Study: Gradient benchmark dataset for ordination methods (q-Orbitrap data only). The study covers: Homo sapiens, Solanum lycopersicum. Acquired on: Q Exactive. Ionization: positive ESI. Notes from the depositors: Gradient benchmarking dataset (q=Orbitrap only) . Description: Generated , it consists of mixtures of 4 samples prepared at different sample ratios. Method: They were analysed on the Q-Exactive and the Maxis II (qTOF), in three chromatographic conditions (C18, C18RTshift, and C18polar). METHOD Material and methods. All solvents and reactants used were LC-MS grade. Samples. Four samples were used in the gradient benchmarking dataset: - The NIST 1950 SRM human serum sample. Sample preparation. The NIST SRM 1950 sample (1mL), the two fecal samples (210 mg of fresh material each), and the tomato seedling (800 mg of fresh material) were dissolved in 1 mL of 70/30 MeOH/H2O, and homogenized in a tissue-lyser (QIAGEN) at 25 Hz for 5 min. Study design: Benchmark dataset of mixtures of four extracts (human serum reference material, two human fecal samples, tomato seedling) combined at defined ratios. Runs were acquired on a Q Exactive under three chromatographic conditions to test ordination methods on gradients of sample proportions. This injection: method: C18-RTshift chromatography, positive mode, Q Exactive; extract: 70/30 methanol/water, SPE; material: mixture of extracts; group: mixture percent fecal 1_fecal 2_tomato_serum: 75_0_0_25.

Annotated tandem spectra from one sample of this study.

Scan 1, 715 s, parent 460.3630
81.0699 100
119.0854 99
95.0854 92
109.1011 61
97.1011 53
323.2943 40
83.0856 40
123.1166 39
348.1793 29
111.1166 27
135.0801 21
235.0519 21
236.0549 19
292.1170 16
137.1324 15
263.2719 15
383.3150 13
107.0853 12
C25H50NO6+; most likely C25H46O6 as [M+NH4]+. No structure assigned. Estimated probability 1.00.

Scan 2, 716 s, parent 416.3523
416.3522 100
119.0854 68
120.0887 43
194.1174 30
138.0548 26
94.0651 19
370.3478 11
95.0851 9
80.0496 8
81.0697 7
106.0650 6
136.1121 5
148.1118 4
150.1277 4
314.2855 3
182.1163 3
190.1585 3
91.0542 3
Main product ions: 194.1174 C11H16NO2+, 138.0548 C7H8NO2+, 119.0854 C9H11+. The ion is C27H46NO2+. Estimated probability 0.99.

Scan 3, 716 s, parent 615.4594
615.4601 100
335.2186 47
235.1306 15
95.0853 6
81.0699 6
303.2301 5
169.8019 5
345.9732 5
C36H64NaO6+; most likely C36H64O6 as [M+Na]+. No structure assigned. Class: Fatty Acyls. Estimated probability 0.91.

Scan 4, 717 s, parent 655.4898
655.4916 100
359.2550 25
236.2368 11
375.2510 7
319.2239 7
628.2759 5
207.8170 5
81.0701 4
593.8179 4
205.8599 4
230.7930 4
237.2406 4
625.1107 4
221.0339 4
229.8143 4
No confident match or formula.

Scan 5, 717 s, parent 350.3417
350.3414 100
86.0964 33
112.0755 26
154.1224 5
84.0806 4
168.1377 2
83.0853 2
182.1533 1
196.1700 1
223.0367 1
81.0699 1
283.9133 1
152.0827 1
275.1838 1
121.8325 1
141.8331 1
C23H44NO+; most likely C23H43NO as [M+H]+. No structure assigned. Estimated probability 0.87.

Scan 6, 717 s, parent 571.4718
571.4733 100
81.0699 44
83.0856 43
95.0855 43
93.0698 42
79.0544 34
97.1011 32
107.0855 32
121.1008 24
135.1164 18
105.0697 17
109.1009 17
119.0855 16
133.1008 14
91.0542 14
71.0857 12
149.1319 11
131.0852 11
Main product ions: 95.0855 C7H11+, 93.0698 C7H9+, 83.0856 C6H11+, 81.0699 C6H9+. The ion is C37H63O4+. Estimated probability 0.93.

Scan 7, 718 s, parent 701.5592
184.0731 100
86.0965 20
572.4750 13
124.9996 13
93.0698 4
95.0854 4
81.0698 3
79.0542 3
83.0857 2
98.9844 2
Level 3: SM 34:2;O2 | C39H77N2O6P | [M+H]+.

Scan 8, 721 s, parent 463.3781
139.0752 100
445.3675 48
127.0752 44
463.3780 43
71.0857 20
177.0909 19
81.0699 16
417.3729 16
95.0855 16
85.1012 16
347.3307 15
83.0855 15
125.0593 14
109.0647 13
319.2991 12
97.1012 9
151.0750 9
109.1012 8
The ion is C29H51O4+. Estimated probability 0.99.

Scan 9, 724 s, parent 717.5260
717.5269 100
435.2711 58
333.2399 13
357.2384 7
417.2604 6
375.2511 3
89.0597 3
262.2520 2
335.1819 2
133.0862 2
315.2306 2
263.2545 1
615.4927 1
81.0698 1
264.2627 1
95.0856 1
Not annotated.

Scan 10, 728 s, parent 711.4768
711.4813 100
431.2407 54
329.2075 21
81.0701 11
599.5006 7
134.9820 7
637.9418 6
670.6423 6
No annotation.

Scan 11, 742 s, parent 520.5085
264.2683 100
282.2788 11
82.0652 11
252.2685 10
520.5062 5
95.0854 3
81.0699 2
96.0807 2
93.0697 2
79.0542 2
Fragments are those of a ceramide. Mass fits Cer 18:1;O2/16:0, C34H67NO3, as [M+H-H2O]+. Double-bond positions are not determined.

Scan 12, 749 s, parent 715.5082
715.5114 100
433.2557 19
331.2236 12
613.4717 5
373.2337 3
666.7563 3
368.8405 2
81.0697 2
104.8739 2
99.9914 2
No confident match or formula.
